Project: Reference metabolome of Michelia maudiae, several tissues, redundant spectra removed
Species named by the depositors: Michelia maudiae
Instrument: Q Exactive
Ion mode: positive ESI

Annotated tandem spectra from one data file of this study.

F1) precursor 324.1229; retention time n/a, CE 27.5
[163.0389 66] "C9H7O3+"
[178.0775 48]
[206.0725 66]
[218.0725 46]
[221.0960 299] "C16H13O+"
[234.0677 63]
[249.0910 272] "C17H13O2+ (C2H5NO2 lost)"
[266.1174 49] "C17H16NO2+ (C2H2O2 lost)"
[279.1015 999] "C18H15O3+ (CH3NO lost)"
[324.1234 75] "C19H18NO4+ precursor"
Annotation: The ion is C19H18NO4+. Estimated probability 1.00.

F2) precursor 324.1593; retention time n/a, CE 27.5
[135.0442 60] "C8H7O2+"
[163.0391 412] "C9H7O3+"
[202.0781 52]
[203.0856 45] "C16H11+"
[218.0728 342] "C16H10O+•"
[219.0805 84] "C16H11O+"
[221.0961 81] "C16H13O+"
[233.0961 999] "C17H13O+ (C3H9NO2 lost)"
[234.1028 190]
[235.0753 161] "C16H11O2+ (C4H11NO lost)"
[250.0986 198] "C17H14O2+•"
[250.1229 299] "C17H16NO+ (C3H6O2 lost)"
[265.1224 299] "C18H17O2+ (C2H5NO lost)"
[292.1328 56] "C19H18NO2+ (CH4O lost)"
[324.1602 66] "C20H22NO3+ precursor"
Annotation: C20H22NO3+; most likely C20H21NO3 as [M+H]+. No structure assigned. Estimated probability 0.91.
Possible structures for C20H21NO3 [M+H]+ (probability): N-Acetylnornuciferine, COc1cc2c3c(c1OC)-c1ccccc1CC3N(C(C)=O)CC2 36%; N-[2-(3,4-dimethoxyphenanthren-1-yl)ethyl]acetamide, COc1cc(CCNC(C)=O)c2ccc3ccccc3c2c1OC 4%; something else 60%

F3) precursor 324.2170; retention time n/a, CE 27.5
[55.0187 261] "C3H3O+"
[55.0551 150] "C4H7+"
[67.0551 195] "C5H7+"
[71.0135 109] "C3H3O2+"
[79.0549 152] "C6H7+"
[81.0706 113] "C6H9+"
[91.0548 161] "C7H7+"
[93.0704 137] "C7H9+"
[95.0860 152] "C7H11+"
[98.0241 216] "C4H4NO2+"
[109.1015 108] "C8H13+"
[112.0396 184] "C5H6NO2+"
[119.0856 142] "C9H11+"
[163.0390 267] "C9H7O3+"
[168.1020 999] "C9H14NO2+"
[288.1957 105] "C18H26NO2+ (2 H2O lost)"
[306.2065 273] "C18H28NO3+ (H2O lost)"
[324.2170 162] "C18H30NO4+ precursor"
Annotation: C18H30NO4+; most likely C18H29NO4 as [M+H]+. No structure assigned. Estimated probability 0.82.

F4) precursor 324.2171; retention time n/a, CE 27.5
[55.0551 405] "C4H7+"
[67.0550 161] "C5H7+"
[69.0344 87] "C4H5O+"
[69.0707 368] "C5H9+"
[79.0550 158] "C6H7+"
[81.0707 180] "C6H9+"
[83.0861 200] "C6H11+"
[91.0548 87] "C7H7+"
[95.0863 89] "C7H11+"
[97.1018 328] "C7H13+"
[107.0860 106] "C8H11+"
[125.0964 305] "C8H13O+"
[135.0442 152] "C8H7O2+"
[137.0599 241] "C8H9O2+"
[145.0287 85] "C9H5O2+"
[147.0445 84] "C9H7O2+"
[163.0393 999] "C9H7O3+"
[306.2068 92] "C18H28NO3+ (H2O lost)"
Annotation: The ion is C18H30NO4+. Estimated probability 0.95.

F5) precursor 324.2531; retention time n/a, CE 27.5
[55.0551 127] "C4H7+"
[67.0550 716] "C5H7+"
[69.0707 173] "C5H9+"
[79.0549 307] "C6H7+"
[81.0705 731] "C6H9+"
[85.0654 77] "C5H9O+"
[91.0547 179] "C7H7+"
[93.0704 420] "C7H9+"
[95.0861 217] "C7H11+"
[105.0702 97] "C8H9+"
[107.0859 193] "C8H11+"
[117.0700 100] "C9H9+"
[131.0854 92] "C10H11+"
[135.1170 147] "C10H15+"
[149.1324 111] "C11H17+"
[159.1171 132] "C12H15+"
[222.1490 318] "C13H20NO2+"
[306.2427 999] "C19H32NO2+ (H2O lost)"
Annotation: C19H34NO3+; most likely C19H33NO3 as [M+H]+. No structure assigned. Estimated probability 0.95.

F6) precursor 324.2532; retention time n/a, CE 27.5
[55.0551 256] "C4H7+"
[67.0550 436] "C5H7+"
[69.0707 187] "C5H9+"
[79.0549 233] "C6H7+"
[81.0706 390] "C6H9+"
[83.0862 238] "C6H11+"
[91.0549 177] "C7H7+"
[93.0704 241] "C7H9+"
[95.0859 160] "C7H11+"
[106.0656 142] "C7H8N+"
[107.0859 154] "C8H11+"
[117.0701 198] "C9H9+"
[120.0813 169] "C8H10N+"
[150.1278 550] "C10H16N+"
[176.1436 193] "C12H18N+"
[204.1383 444]
[222.1490 655] "C13H20NO2+"
[306.2428 999] "C19H32NO2+ (H2O lost)"
Annotation: C19H34NO3+; most likely C19H33NO3 as [M+H]+. No structure assigned. Estimated probability 0.94.

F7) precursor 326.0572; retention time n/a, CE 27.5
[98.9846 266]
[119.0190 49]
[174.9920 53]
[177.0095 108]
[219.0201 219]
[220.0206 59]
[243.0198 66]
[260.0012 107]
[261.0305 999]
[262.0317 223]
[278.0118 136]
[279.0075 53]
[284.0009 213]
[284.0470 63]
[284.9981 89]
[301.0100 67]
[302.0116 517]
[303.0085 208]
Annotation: Unassigned.

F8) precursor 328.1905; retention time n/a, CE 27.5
[98.9847 56]
[121.0650 934] "C8H9O+"
[135.0805 91] "C9H11O+"
[151.0754 94] "C9H11O2+"
[158.0726 48]
[159.0805 96] "C11H11O+"
[174.0676 73]
[189.0910 172] "C12H13O2+"
[251.1066 57] "C17H15O2+ (C3H11NO lost)"
[266.1301 94] "C18H18O2+•"
[282.1247 56]
[296.1045 61]
[297.1482 231] "C19H21O3+ (CH5N lost)"
[311.1277 114]
[328.1904 999] "C20H26NO3+ precursor"
Annotation: The ion is C20H26NO3+. Estimated probability 1.00.

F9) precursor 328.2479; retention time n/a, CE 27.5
[55.0551 164] "C4H7+"
[67.0550 84] "C5H7+"
[69.0706 103] "C5H9+"
[79.0549 116] "C6H7+"
[81.0705 74] "C6H9+"
[83.0862 118] "C6H11+"
[91.0548 163] "C7H7+"
[93.0703 154] "C7H9+"
[97.1016 246] "C7H13+"
[98.9846 663]
[105.0703 72] "C8H9+"
[107.0859 302] "C8H11+"
[119.0494 167] "C8H7O+"
[125.0962 220] "C8H13O+"
[147.0440 999] "C9H7O2+"
[174.9923 79]
[189.1120 331] "C9H17O4+"
[275.2004 311] "C18H27O2+ (2 H2O + NH3 lost)"
Annotation: The ion is C18H34NO4+. Estimated probability 0.93.

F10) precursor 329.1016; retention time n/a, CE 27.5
[91.0547 580] "C7H7+"
[98.9844 159]
[99.0081 301] "C4H3O3+"
[107.0495 340] "C7H7O+"
[117.0185 84] "C4H5O4+"
[119.0493 999] "C8H7O+"
[120.0573 41]
[135.0437 102] "C8H7O2+"
[145.0648 58] "C10H9O+"
[147.0440 529] "C9H7O2+"
[167.0856 76] "C13H11+"
[181.0492 42] "C9H9O4+"
[195.0802 78] "C14H11O+"
[212.0819 52]
[213.0909 949] "C14H13O2+"
[237.0907 97] "C16H13O2+ (C2H4O4 lost)"
Annotation: The ion is C18H17O6+. Estimated probability 1.00.

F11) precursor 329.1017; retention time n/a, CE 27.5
[91.0547 72] "C7H7+"
[98.9846 462]
[103.0545 72] "C8H7+"
[115.0544 71] "C9H7+"
[117.0701 449] "C9H9+"
[119.0494 118] "C8H7O+"
[121.0287 161] "C7H5O2+"
[123.0442 101] "C7H7O2+"
[133.0648 135] "C9H9O+"
[145.0648 397] "C10H9O+"
[147.0440 438] "C9H7O2+"
[165.0547 133] "C9H9O3+"
[171.0437 194] "C11H7O2+"
[189.0546 96] "C11H9O3+"
[199.0387 76] "C12H7O3+"
[217.0494 346] "C12H9O4+"
[235.0599 999] "C12H11O5+ (C6H6O lost)"
[311.0912 180] "C18H15O5+ (H2O lost)"
Annotation: The ion is C18H17O6+. Estimated probability 0.99.

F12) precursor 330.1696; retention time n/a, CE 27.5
[137.0597 333] "C8H9O2+"
[143.0492 145] "C10H7O+"
[175.0755 138] "C11H11O2+"
[177.0786 101] "C10H11NO2+•"
[192.1018 999] "C11H14NO2+"
[299.1277 57] "C18H19O4+ (CH5N lost)"
[330.1698 683] "C19H24NO4+ precursor"
Annotation: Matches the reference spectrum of Reticuline. Formula C19H23NO4, ion [M+H]+, structure COc1ccc(CC2c3cc(O)c(OC)cc3CCN2C)cc1O.

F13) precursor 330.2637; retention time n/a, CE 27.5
[55.0551 433] "C4H7+"
[67.0551 166] "C5H7+"
[69.0707 104] "C5H9+"
[81.0706 192] "C6H9+"
[83.0862 313] "C6H11+"
[93.0704 104] "C7H9+"
[97.1018 646] "C7H13+"
[98.9847 387]
[105.0703 217] "C8H9+"
[107.0860 218] "C8H11+"
[125.0963 595] "C8H13O+"
[133.1014 391] "C10H13+"
[147.0443 125]
[151.1120 106] "C10H15O+"
[163.0391 721]
[189.1122 999] "C9H17O4+"
[277.2163 529] "C18H29O2+ (2 H2O + NH3 lost)"
[295.2274 127] "C18H31O3+ (H2O + NH3 lost)"
Annotation: C18H36NO4+; most likely C18H32O4 as [M+NH4]+. No structure assigned. Estimated probability 0.95.

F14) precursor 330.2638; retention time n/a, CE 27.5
[55.0551 424] "C4H7+"
[67.0551 999] "C5H7+"
[69.0706 474] "C5H9+"
[79.0549 426] "C6H7+"
[81.0705 970] "C6H9+"
[83.0862 278] "C6H11+"
[91.0546 272] "C7H7+"
[93.0704 501] "C7H9+"
[95.0860 434] "C7H11+"
[98.9846 486]
[107.0859 300] "C8H11+"
[109.1015 632] "C8H13+"
[139.1117 346] "C9H15O+"
[147.0440 291]
[155.1067 241] "C9H15O2+"
[173.1174 720] "C9H17O3+"
[277.2162 775] "C18H29O2+ (2 H2O + NH3 lost)"
[295.2265 480] "C18H31O3+ (H2O + NH3 lost)"
Annotation: C18H36NO4+; most likely C18H32O4 as [M+NH4]+. No structure assigned. Estimated probability 0.97.

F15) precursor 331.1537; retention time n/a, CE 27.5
[79.0549 161] "C6H7+"
[91.0548 280] "C7H7+"
[93.0703 49] "C7H9+"
[98.9846 211]
[105.0703 196] "C8H9+"
[107.0859 95] "C8H11+"
[109.1015 117] "C8H13+"
[117.0338 61] "C8H5O+"
[121.1014 176] "C9H13+"
[125.0961 49] "C8H13O+"
[133.1013 582] "C10H13+"
[135.0441 161] "C8H7O2+"
[145.0284 113] "C9H5O2+"
[147.0441 109] "C9H7O2+"
[151.1119 96] "C10H15O+"
[163.0390 999] "C9H7O3+"
[181.0494 60] "C9H9O4+"
[331.1548 69] "C19H23O5+ precursor"
Annotation: The ion is C19H23O5+. Estimated probability 0.99.

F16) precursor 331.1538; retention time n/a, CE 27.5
[67.0550 104] "C5H7+"
[79.0549 43] "C6H7+"
[81.0705 91] "C6H9+"
[89.0393 40] "C7H5+"
[91.0549 62] "C7H7+"
[98.9845 65]
[105.0705 55] "C8H9+"
[107.0859 381] "C8H11+"
[109.1015 999] "C8H13+"
[117.0339 57] "C8H5O+"
[125.0963 77] "C8H13O+"
[133.1016 42] "C10H13+"
[135.0442 163] "C8H7O2+"
[145.0285 115] "C9H5O2+"
[147.0440 124] "C9H7O2+"
[151.1118 259] "C10H15O+"
[163.0390 976] "C9H7O3+"
[181.0493 85] "C9H9O4+"
Annotation: The ion is C19H23O5+. Estimated probability 1.00.

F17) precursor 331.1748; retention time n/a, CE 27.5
[55.0551 98] "C4H7+"
[69.0342 101] "C4H5O+"
[81.0705 428] "C6H9+"
[83.0498 174] "C5H7O+"
[85.0290 132] "C4H5O2+"
[95.0860 81] "C7H11+"
[98.9846 691]
[123.0442 302] "C7H7O2+"
[123.1170 999] "C9H15+"
[139.0389 188] "C7H7O3+"
[147.0439 115] "C9H7O2+"
[151.1117 431] "C10H15O+"
[152.0702 99]
[163.0392 96] "C9H7O3+"
[164.0702 76]
[169.1222 209] "C10H17O2+"
[176.9890 76]
[180.0654 491]
Annotation: The ion is C16H27O7+. Estimated probability 1.00.
Possible structures for C16H26O7 [M+H]+ (probability): Picrocrocin, CC1=C(C=O)C(C)(C)CC(OC2OC(CO)C(O)C(O)C2O)C1 41%; something else 59%

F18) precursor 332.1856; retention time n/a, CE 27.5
[91.0548 58] "C7H7+"
[119.0495 173] "C8H7O+"
[147.0441 999] "C9H7O2+"
Annotation: The ion is C19H26NO4+. Estimated probability 1.00.

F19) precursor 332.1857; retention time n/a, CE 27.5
[81.0706 58] "C6H9+"
[91.0548 82] "C7H7+"
[93.0706 69] "C7H9+"
[98.9847 105]
[107.0860 65] "C8H11+"
[119.0495 200] "C8H7O+"
[135.0444 49] "C8H7O2+"
[135.1169 60] "C10H15+"
[147.0442 999] "C9H7O2+"
[148.0483 49]
[153.1274 61] "C10H17O+"
[163.0392 321] "C9H7O3+"
[164.0425 40]
Annotation: C19H26NO4+; most likely C19H22O4 as [M+NH4]+. No structure assigned. Likely class: Cinnamic acids and derivatives. Estimated probability 0.94.

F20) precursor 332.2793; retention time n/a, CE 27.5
[55.0551 54] "C4H7+"
[60.0452 999] "C2H6NO+"
[67.0550 109] "C5H7+"
[79.0550 59] "C6H7+"
[81.0705 119] "C6H9+"
[91.0547 51] "C7H7+"
[93.0704 68] "C7H9+"
[95.0861 86] "C7H11+"
[98.9846 83]
[107.0856 49] "C8H11+"
[137.0595 73] "C8H9O2+"
[163.0389 85]
[164.0424 56]
[167.0704 66]
[278.2476 71] "C18H32NO+ (3 H2O lost)"
[296.2584 129] "C18H34NO2+ (2 H2O lost)"
[314.2689 168] "C18H36NO3+ (H2O lost)"
[332.2793 884] "C18H38NO4+ precursor"
Annotation: C18H38NO4+; most likely C18H37NO4 as [M+H]+. No structure assigned. Estimated probability 0.93.
Possible structures for C18H37NO4 [M+H]+ (probability): OCC(O)CCCCCCCCCCC1CCC(O)C(CO)N1 14%; something else 86%

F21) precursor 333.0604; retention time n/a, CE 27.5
[137.0234 214] "C7H5O3+"
[227.0339 55] "C13H7O4+"
[245.0446 52] "C13H9O5+ (C3H4O3 lost)"
[255.0287 43]
[273.0392 999] "C14H9O6+ (C2H4O2 lost)"
[274.0433 45]
[333.0602 53] "C16H13O8+ precursor"
Annotation: The ion is C16H13O8+. Estimated probability 0.99.

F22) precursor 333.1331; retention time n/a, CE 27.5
[122.0366 77]
[123.0443 65] "C7H7O2+"
[137.0598 999] "C8H9O2+"
[167.0704 991] "C9H11O3+"
[183.0801 41] "C13H11O+"
[227.0698 70] "C14H11O3+"
[288.0991 476] "C16H16O5+•"
[303.1221 111] "C17H19O5+ (CH2O lost)"
Annotation: The ion is C18H21O6+. Estimated probability 0.99.

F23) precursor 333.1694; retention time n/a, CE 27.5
[79.0548 126] "C6H7+"
[89.0392 48] "C7H5+"
[93.0703 294] "C7H9+"
[107.0859 622] "C8H11+"
[109.1015 48] "C8H13+"
[117.0337 66] "C8H5O+"
[135.0442 179] "C8H7O2+"
[135.1169 930] "C10H15+"
[145.0286 118] "C9H5O2+"
[147.0440 57] "C9H7O2+"
[163.0390 999] "C9H7O3+"
[315.1588 63] "C19H23O4+ (H2O lost)"
Annotation: The ion is C19H25O5+. Estimated probability 0.98.

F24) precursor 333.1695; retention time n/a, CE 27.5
[71.0499 70] "C4H7O+"
[79.0549 61] "C6H7+"
[81.0705 150] "C6H9+"
[89.0390 40] "C7H5+"
[91.0547 46] "C7H7+"
[93.0704 166] "C7H9+"
[107.0860 137] "C8H11+"
[117.0337 74] "C8H5O+"
[135.0441 165] "C8H7O2+"
[135.1169 150] "C10H15+"
[145.0285 127] "C9H5O2+"
[147.0440 77] "C9H7O2+"
[153.1275 205] "C10H17O+"
[163.0390 999] "C9H7O3+"
[333.1690 67] "C19H25O5+ precursor"
Annotation: The ion is C19H25O5+. Estimated probability 0.98.

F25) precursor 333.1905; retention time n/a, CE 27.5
[57.0708 170] "C4H9+"
[61.0293 128] "C2H5O2+"
[69.0342 331] "C4H5O+"
[85.0290 996] "C4H5O2+"
[85.0652 139] "C5H9O+"
[95.0860 663] "C7H11+"
[97.0289 282] "C5H5O2+"
[99.0810 144] "C6H11O+"
[109.1015 264] "C8H13+"
[113.0964 997] "C7H13O+"
[127.0392 195] "C6H7O3+"
[127.1118 511] "C8H15O+"
[135.1167 200] "C10H15+"
[137.0594 138] "C8H9O2+"
[145.0496 277] "C6H9O4+"
[153.1273 999] "C10H17O+"
[155.1430 169] "C10H19O+"
[171.1380 687] "C10H19O2+"
Annotation: The ion is C16H29O7+. Estimated probability 1.00.

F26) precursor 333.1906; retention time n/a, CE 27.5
[69.0342 58] "C4H5O+"
[69.0707 125] "C5H9+"
[79.0550 86] "C6H7+"
[81.0705 93] "C6H9+"
[85.0291 149] "C4H5O2+"
[91.0549 51] "C7H7+"
[93.0704 357] "C7H9+"
[95.0861 207] "C7H11+"
[97.0653 356] "C6H9O+"
[98.9848 63]
[107.0860 404] "C8H11+"
[109.1016 168] "C8H13+"
[135.1169 625] "C10H15+"
[137.0597 101] "C8H9O2+"
[153.1274 999] "C10H17O+"
[167.0703 102] "C9H11O3+"
[171.1380 317] "C10H19O2+"
[273.0395 69]
Annotation: C16H29O7+; most likely C16H28O7 as [M+H]+. No structure assigned. Estimated probability 0.94.

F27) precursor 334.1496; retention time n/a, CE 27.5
[57.0343 48] "C3H5O+"
[61.0292 112] "C2H5O2+"
[69.0343 221] "C4H5O+"
[73.0291 60] "C3H5O2+"
[81.0341 73] "C5H5O+"
[85.0291 966] "C4H5O2+"
[91.0548 99] "C7H7+"
[97.0288 140] "C5H5O2+"
[99.0447 48] "C5H7O2+"
[109.0288 51] "C6H5O2+"
[119.0496 111] "C8H7O+"
[121.0651 134] "C8H9O+"
[127.0391 290] "C6H7O3+"
[137.0598 999] "C8H9O2+"
[145.0496 416] "C6H9O4+"
[155.0703 114] "C8H11O3+"
[163.0603 154] "C6H11O5+"
[180.0865 103] "C6H14NO5+"
Annotation: C14H24NO8+; most likely C14H20O8 as [M+NH4]+. No structure assigned. Likely class: Organooxygen compounds. Estimated probability 0.96.
Possible structures for C14H20O8 [M+NH4]+ (probability): 2-Hydroxy-4-(2-hydroxyethyl)phenyl-beta-D-glucopyranoside, OCCc1ccc(OC2OC(CO)C(O)C(O)C2O)c(O)c1 20%; Cimidahurinine, OCCc1ccc(O)c(OC2OC(CO)C(O)C(O)C2O)c1 9%; something else 71%

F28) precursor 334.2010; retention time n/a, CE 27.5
[69.9650 63]
[79.0548 42] "C6H7+"
[81.0705 41] "C6H9+"
[91.0548 123] "C7H7+"
[93.0704 159] "C7H9+"
[95.0861 60] "C7H11+"
[97.0654 72] "C6H9O+"
[107.0859 320] "C8H11+"
[109.1016 112] "C8H13+"
[119.0493 186] "C8H7O+"
[123.1171 47] "C9H15+"
[135.1169 999] "C10H15+"
[147.0441 807] "C9H7O2+"
[153.1274 211] "C10H17O+"
Annotation: C19H28NO4+; most likely C19H24O4 as [M+NH4]+. No structure assigned. Estimated probability 0.99.

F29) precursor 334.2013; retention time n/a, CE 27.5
[79.0548 43] "C6H7+"
[81.0705 79] "C6H9+"
[91.0547 132] "C7H7+"
[93.0704 173] "C7H9+"
[95.0859 74] "C7H11+"
[97.0655 68] "C6H9O+"
[105.0701 42] "C8H9+"
[107.0859 332] "C8H11+"
[109.1016 121] "C8H13+"
[119.0495 194] "C8H7O+"
[119.0858 42] "C9H11+"
[135.1169 999] "C10H15+"
[147.0441 920] "C9H7O2+"
[148.0474 106]
[153.1275 223] "C10H17O+"
Annotation: The ion is C19H28NO4+. Estimated probability 1.00.
